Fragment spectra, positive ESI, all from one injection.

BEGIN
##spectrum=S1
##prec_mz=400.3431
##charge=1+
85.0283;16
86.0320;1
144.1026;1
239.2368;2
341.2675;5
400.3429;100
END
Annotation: acylcarnitine; CAR 16:0; C23H45NO4; [M+H]+. Retention time: 7.7 min.
Peaks:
  85.0283 C4H5O2+
  144.1026 C7H14NO2+
  239.2368 C16H31O+
  341.2675 C20H37O4+ loss of C3H9N
  400.3429 precursor

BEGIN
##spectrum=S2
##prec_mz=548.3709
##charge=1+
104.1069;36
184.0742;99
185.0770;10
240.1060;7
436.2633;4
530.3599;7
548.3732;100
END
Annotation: [M+H]+ of LPC 20:2, C28H54NO7P (rule-based lipid annotation). Retention time: 7.7 min.
Peaks:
  104.1069 C5H14NO+
  184.0742 C5H15NO4P+
  530.3599 C28H53NO6P+ loss of H2O
  548.3732 precursor

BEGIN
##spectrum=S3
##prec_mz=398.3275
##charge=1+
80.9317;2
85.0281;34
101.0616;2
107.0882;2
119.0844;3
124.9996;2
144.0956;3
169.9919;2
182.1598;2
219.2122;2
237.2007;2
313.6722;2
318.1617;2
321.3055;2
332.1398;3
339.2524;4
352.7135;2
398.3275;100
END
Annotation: The ion is C23H44NO4+. Likely class: Fatty Acyls. Retention time: 7.1 min.
Peaks:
  85.0281 C4H5O2+
  339.2524 C20H35O4+ loss of C3H9N
  398.3275 precursor

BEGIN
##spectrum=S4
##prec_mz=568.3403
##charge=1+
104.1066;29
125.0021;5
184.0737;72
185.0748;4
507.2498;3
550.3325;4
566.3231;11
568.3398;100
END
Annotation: lysophosphatidylcholine; LPC 22:6; C30H50NO7P; [M+H]+. Retention time: 7.0 min.
Peaks:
  104.1066 C5H14NO+
  184.0737 C5H15NO4P+
  568.3398 precursor

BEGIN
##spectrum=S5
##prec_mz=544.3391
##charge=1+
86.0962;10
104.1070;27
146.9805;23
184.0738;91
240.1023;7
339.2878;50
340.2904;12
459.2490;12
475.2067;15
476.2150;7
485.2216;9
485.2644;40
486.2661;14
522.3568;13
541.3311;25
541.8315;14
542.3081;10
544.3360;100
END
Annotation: The ion is C26H52NNaO7P+. This ion alone may not settle the call. Retention time: 7.3 min.
Peaks:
  86.0962 C5H12N+
  104.1070 C5H14NO+
  459.2490 C21H41NaO7P+ loss of C5H11N
  485.2644 C23H43NaO7P+ loss of C3H9N
  544.3360 precursor

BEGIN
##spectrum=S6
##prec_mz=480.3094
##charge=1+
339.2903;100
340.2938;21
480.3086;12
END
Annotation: [M+H]+ of LPE 18:1, C23H46NO7P (rule-based lipid annotation). Retention time: 7.3 min.
Peaks:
  339.2903 C21H39O3+
  480.3086 precursor

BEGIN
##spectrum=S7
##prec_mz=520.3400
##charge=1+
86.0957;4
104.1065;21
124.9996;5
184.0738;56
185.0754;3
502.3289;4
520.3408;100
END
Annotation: Fragments are those of a lysophosphatidylcholine. Mass fits LPC 18:2, C26H50NO7P, as [M+H]+. The chain is known only by its carbons and double bonds. Retention time: 7.0 min.
Peaks:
  86.0957 C5H12N+
  104.1065 C5H14NO+
  124.9996 C2H6O4P+
  184.0738 C5H15NO4P+
  502.3289 C26H49NO6P+ loss of H2O
  520.3408 precursor

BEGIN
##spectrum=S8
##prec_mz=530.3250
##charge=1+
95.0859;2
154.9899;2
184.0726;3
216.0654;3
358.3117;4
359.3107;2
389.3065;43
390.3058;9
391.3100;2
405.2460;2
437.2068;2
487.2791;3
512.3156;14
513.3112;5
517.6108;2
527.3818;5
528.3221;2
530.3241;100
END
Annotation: The ion is C27H49NO7P+. Retention time: 7.6 min.
Peaks:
  95.0859 C7H11+
  154.9899 C6H4O3P+
  184.0726 C5H15NO4P+
  216.0654 C12H10NO3+
  358.3117 C24H40NO+
  530.3241 precursor

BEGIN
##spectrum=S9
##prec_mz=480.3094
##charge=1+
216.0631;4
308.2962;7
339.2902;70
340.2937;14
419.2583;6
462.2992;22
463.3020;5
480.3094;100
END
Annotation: lysophosphatidylethanolamine; LPE 18:1; C23H46NO7P; [M+H]+. Retention time: 7.4 min.
Peaks:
  216.0631 C5H15NO6P+
  339.2902 C21H39O3+
  462.2992 C23H45NO6P+ loss of H2O
  480.3094 precursor

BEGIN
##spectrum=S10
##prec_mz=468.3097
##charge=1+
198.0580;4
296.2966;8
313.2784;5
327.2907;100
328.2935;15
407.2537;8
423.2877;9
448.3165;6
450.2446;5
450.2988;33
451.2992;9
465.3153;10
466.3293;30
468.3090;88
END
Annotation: LPE 17:0, C22H46NO7P, [M+H]+; lysophosphatidylethanolamine by its class-specific fragments. Retention time: 7.6 min.
Peaks:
  423.2877 C21H44O6P+ loss of CH3NO
  450.2988 C22H45NO6P+ loss of H2O
  468.3090 precursor

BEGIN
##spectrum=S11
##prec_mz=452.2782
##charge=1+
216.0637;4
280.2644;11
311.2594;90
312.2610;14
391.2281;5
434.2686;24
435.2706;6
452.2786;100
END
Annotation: lysophosphatidylethanolamine; LPE 16:1; C21H42NO7P; [M+H]+. Double-bond position and branching are not determined. Retention time: 6.6 min.
Peaks:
  216.0637 C5H15NO6P+
  280.2644 C18H34NO+
  452.2786 precursor

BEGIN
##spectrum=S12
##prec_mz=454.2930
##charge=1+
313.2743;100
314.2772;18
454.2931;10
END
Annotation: Lipid: LPE 16:0 (C21H44NO7P, [M+H]+). The spectrum gives chain length, not branching or attachment site. Retention time: 7.0 min.
Peaks:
  313.2743 C19H37O3+
  454.2931 precursor

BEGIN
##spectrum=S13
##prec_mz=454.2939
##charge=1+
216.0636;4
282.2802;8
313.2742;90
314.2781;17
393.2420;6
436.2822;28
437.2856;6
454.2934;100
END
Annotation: [M+H]+ of LPE 16:0, C21H44NO7P (rule-based lipid annotation). The spectrum gives chain length, not branching or attachment site. Retention time: 7.2 min.
Peaks:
  216.0636 C5H15NO6P+
  282.2802 C18H36NO+
  313.2742 C19H37O3+
  436.2822 C21H43NO6P+ loss of H2O
  454.2934 precursor

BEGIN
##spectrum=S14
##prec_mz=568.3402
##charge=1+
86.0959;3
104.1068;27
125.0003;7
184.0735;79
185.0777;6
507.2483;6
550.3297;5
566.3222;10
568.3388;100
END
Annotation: LPC 22:6, C30H50NO7P, [M+H]+; lysophosphatidylcholine by its class-specific fragments. Double-bond position and branching are not determined. Retention time: 7.0 min.
Peaks:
  86.0959 C5H12N+
  104.1068 C5H14NO+
  125.0003 C2H6O4P+
  184.0735 C5H15NO4P+
  550.3297 C30H49NO6P+ loss of H2O
  568.3388 precursor

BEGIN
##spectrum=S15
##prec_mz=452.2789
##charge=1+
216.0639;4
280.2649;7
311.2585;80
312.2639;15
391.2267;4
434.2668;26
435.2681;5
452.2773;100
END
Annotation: Lipid: LPE 16:1 (C21H42NO7P, [M+H]+). Retention time: 6.5 min.
Peaks:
  216.0639 C5H15NO6P+
  311.2585 C19H35O3+
  434.2668 C21H41NO6P+ loss of H2O
  452.2773 precursor

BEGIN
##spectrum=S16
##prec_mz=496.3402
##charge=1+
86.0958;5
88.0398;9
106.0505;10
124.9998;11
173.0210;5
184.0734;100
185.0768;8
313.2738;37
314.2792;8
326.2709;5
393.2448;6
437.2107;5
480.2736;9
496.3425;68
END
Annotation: lysophosphatidylcholine; LPC 16:0; C24H50NO7P; [M+H]+. Branching and the place of the chain on the backbone are not determined. Retention time: 7.1 min.
Peaks:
  86.0958 C5H12N+
  88.0398 C3H6NO2+
  106.0505 C3H8NO3+
  124.9998 C2H6O4P+
  173.0210 C3H10O6P+
  184.0734 C5H15NO4P+
  313.2738 C19H37O3+
  496.3425 precursor

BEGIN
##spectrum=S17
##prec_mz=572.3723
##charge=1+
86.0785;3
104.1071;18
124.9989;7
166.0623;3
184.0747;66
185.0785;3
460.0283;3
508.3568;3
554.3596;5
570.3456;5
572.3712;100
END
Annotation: Fragments are those of a lysophosphatidylcholine. Mass fits LPC 22:4, C30H54NO7P, as [M+H]+. Retention time: 7.6 min.
Peaks:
  104.1071 C5H14NO+
  124.9989 C2H6O4P+
  166.0623 C5H13NO3P+
  184.0747 C12H10NO+
  508.3568 C29H51NO4P+ loss of CH2O2 + H2O
  554.3596 C30H53NO6P+ loss of H2O
  572.3712 precursor

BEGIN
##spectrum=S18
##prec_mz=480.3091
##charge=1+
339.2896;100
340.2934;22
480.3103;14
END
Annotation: Lipid: LPE 18:1 (C23H46NO7P, [M+H]+). Retention time: 7.2 min.
Peaks:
  339.2896 C21H39O3+
  480.3103 precursor

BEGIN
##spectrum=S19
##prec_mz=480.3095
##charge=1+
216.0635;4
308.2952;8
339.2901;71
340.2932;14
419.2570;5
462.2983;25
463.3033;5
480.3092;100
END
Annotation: Level 3: LPE 18:1 | C23H46NO7P | [M+H]+. Retention time: 7.4 min.
Peaks:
  216.0635 C5H15NO6P+
  308.2952 C20H38NO+
  339.2901 C21H39O3+
  419.2570 C21H40O6P+ loss of C2H7NO
  462.2983 C23H45NO6P+ loss of H2O
  480.3092 precursor

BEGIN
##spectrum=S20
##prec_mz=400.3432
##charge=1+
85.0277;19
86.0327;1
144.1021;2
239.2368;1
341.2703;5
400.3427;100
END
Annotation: [M+H]+ of CAR 16:0, C23H45NO4 (rule-based lipid annotation). The spectrum gives chain length, not branching or attachment site. Retention time: 7.7 min.
Peaks:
  85.0277 C4H5O2+
  144.1021 C7H14NO2+
  239.2368 C16H31O+
  400.3427 precursor

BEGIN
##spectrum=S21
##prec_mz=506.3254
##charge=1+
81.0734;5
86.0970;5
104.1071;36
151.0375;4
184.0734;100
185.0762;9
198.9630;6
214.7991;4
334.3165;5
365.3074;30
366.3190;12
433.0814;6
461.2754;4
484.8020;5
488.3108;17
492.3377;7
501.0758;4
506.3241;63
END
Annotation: The ion is C25H49NO7P+. Retention time: 7.7 min.
Peaks:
  86.0970 C5H12N+
  104.1071 C5H14NO+
  184.0734 C5H15NO4P+
  506.3241 precursor

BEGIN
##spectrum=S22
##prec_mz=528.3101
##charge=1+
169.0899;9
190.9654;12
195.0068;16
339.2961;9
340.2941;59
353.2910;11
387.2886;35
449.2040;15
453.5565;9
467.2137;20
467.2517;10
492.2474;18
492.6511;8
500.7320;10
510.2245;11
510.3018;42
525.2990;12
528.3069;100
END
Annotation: [M+H]+ of LPE 22:5, C27H46NO7P (rule-based lipid annotation). The chain is known only by its carbons and double bonds. Retention time: 7.2 min.
Peaks:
  387.2886 C25H39O3+
  528.3069 precursor

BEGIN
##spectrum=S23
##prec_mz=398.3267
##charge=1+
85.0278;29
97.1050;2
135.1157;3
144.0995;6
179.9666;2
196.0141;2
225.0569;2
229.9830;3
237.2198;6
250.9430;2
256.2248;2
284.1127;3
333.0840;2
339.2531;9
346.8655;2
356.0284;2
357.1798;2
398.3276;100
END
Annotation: The ion is C23H44NO4+. Retention time: 7.0 min.
Peaks:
  85.0278 C4H5O2+
  339.2531 C20H35O4+ loss of C3H9N
  398.3276 precursor

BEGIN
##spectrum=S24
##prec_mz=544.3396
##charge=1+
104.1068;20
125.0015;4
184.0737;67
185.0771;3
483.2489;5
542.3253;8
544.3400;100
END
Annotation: [M+H]+ of LPC 20:4, C28H50NO7P (rule-based lipid annotation). Retention time: 7.0 min.
Peaks:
  104.1068 C5H14NO+
  184.0737 C5H15NO4P+
  544.3400 precursor

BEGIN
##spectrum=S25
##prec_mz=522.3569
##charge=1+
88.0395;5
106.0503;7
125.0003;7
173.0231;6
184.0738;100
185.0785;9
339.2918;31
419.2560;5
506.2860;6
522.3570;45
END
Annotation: The ion is C26H53NO7P+. Retention time: 7.4 min.
Peaks:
  88.0395 C3H6NO2+
  106.0503 C3H8NO3+
  125.0003 C2H6O4P+
  184.0738 C5H15NO4P+
  339.2918 C24H37N+•
  419.2560 C21H40O6P+
  522.3570 precursor

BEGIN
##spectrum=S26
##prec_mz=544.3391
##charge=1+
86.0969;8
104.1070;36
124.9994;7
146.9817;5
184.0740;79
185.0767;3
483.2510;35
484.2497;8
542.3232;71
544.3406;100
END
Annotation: Lipid LPC 20:4 (C28H50NO7P, [M+H]+); chains and positions are not fixed. Retention time: 6.9 min.
Peaks:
  86.0969 C5H12N+
  104.1070 C5H14NO+
  124.9994 C2H6O4P+
  184.0740 C5H15NO4P+
  544.3406 precursor

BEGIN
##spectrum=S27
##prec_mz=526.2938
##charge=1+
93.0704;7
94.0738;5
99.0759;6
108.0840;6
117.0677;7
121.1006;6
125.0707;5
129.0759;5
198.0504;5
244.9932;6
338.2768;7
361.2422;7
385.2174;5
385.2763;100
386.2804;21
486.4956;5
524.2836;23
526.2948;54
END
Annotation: Fragments are those of a lysophosphatidylethanolamine. Mass fits LPE 22:6, C27H44NO7P, as [M+H]+. Retention time: 6.8 min.
Peaks:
  93.0704 C7H9+
  121.1006 C9H13+
  526.2948 precursor

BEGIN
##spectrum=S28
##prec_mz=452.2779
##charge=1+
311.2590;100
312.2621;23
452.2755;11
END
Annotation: Level 3: LPE 16:1 | C21H42NO7P | [M+H]+. Retention time: 6.4 min.
Peaks:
  311.2590 C19H35O3+
  452.2755 precursor

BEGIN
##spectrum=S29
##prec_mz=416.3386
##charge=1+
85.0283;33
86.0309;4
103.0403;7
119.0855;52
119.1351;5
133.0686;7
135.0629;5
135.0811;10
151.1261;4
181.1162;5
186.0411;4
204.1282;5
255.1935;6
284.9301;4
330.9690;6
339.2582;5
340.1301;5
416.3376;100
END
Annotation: Lipid: CAR 16:0;O (C23H45NO5, [M+H]+). Only the carbons, unsaturation and extra oxygens of the chain are known. Retention time: 6.7 min.
Peaks:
  85.0283 C4H5O2+
  119.0855 C9H11+
  135.0811 C9H11O+
  416.3376 precursor

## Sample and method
Species: Mus musculus
MS platform: Bruker impact HD (Q-TOF)
Material: fetal intestine
Time: embryonic day 17.5
Data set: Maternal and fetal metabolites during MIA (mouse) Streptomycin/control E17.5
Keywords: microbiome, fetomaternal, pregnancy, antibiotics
